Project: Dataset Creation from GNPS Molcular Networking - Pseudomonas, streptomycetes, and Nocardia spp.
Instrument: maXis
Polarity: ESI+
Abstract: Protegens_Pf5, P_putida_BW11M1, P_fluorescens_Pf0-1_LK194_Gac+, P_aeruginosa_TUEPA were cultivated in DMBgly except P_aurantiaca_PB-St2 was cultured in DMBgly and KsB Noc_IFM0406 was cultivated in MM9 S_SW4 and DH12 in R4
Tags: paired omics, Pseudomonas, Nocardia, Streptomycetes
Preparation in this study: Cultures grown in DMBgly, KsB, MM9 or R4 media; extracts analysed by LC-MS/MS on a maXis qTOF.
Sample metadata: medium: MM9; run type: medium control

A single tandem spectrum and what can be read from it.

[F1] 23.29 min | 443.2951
178.1595 (100) (C12H20N+), 441.2753 (88), 443.2904 (69) (precursor), 136.1119 (30) (C9H14N+), 298.2171 (27) (C20H28NO+), 179.1656 (21), 70.0646 (16) (C4H8N+), 180.1740 (14) (C12H22N+), 121.0652 (13) (C8H9O+), 395.2675 (9), 256.1705 (8) (C17H22NO+), 150.1273 (7) (C10H16N+), 72.0808 (7) (C4H10N+), 228.1386 (7) (C15H18NO+), 299.2190 (7), 116.0707 (6) (C5H10NO2+), 397.2860 (6) (C25H37N2O2+), 251.1188 (6), 163.1469 (5), 229.1434 (5) (C12H21O4+), 396.2729 (5), 268.1706 (5) (C18H22NO+), 230.1172 (5) (C14H16NO2+), 136.0764 (4) (C8H10NO+), 192.1744 (4), 202.0876 (4), 181.1766 (4), 91.0555 (4)
Call: C26H39N2O4+; most likely C26H38N2O4 as [M+H]+. No structure assigned. Confidence 0.73.
